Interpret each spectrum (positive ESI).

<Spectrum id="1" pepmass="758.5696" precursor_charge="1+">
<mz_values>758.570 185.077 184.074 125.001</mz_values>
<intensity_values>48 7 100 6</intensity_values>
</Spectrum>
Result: Lipid: PC 34:2 (C42H80NO8P, [M+H]+). Only the total of carbons and double bonds is known. RT 749 s.
Peak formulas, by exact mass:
- m/z 125.001 C2H6O4P+
- m/z 184.074 C5H15NO4P+
- m/z 758.570 C42H81NO8P+ precursor

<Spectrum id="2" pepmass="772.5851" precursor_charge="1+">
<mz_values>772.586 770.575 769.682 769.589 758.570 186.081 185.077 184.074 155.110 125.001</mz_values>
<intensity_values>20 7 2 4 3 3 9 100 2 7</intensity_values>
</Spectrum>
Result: Composition C43H83NO8P+; not identified further. Likely class: Glycerophospholipids. RT 751 s.
Peak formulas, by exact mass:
- m/z 125.001 C2H6O4P+
- m/z 184.074 C5H15NO4P+
- m/z 772.586 C43H83NO8P+ precursor

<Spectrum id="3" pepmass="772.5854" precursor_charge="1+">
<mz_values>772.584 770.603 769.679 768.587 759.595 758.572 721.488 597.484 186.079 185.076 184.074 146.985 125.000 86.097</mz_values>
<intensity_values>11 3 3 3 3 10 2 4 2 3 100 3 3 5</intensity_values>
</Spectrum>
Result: Ion C43H83NO8P+, likely [M+H]+ of C43H82NO8P; structure open. Likely class: Glycerophospholipids. RT 755 s.
Peak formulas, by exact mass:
- m/z 86.097 C5H12N+
- m/z 184.074 C5H15NO4P+
- m/z 758.572 C42H81NO8P+ (CH2 lost)
- m/z 772.584 C43H83NO8P+ precursor

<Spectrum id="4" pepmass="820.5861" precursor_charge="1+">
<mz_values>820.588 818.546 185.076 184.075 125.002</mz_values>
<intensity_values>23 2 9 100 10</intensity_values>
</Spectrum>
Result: Composition C47H83NO8P+; not identified further. RT 767 s.
Peak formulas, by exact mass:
- m/z 125.002 C2H6O4P+
- m/z 184.075 C5H15NO4P+
- m/z 820.588 C47H83NO8P+ precursor

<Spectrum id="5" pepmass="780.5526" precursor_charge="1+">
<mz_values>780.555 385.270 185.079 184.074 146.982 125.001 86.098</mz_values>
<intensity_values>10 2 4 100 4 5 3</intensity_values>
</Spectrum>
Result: Ion C44H79NO8P+, likely [M+H]+ of C44H78NO8P; structure open. RT 792 s.
Peak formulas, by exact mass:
- m/z 125.001 C2H6O4P+
- m/z 184.074 C5H15NO4P+
- m/z 780.555 C44H79NO8P+ precursor

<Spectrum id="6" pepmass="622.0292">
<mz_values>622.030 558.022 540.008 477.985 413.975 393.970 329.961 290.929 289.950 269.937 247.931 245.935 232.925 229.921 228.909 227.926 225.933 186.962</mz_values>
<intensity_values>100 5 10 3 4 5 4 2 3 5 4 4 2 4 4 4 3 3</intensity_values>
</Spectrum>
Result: No annotation. RT 796 s.

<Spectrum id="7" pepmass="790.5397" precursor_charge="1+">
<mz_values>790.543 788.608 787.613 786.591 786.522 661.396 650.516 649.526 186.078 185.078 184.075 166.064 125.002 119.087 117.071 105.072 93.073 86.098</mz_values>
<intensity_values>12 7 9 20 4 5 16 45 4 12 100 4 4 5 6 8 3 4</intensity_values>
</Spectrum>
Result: Composition C45H77NO8P+; not identified further. Likely class: Glycerophospholipids. RT 797 s.
Peak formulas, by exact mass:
- m/z 86.098 C5H12N+
- m/z 117.071 C9H9+
- m/z 119.087 C9H11+
- m/z 166.064 C5H13NO3P+
- m/z 184.075 C5H15NO4P+
- m/z 649.526 C43H69O4+
- m/z 790.543 C45H77NO8P+ precursor

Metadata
Organism or sample type: Mus musculus
Acquired on: maXis 4G
Dose: 10x dilution
Material: peripheral blood plasma
Setting: germ-free
Extract: methanol
Dataset: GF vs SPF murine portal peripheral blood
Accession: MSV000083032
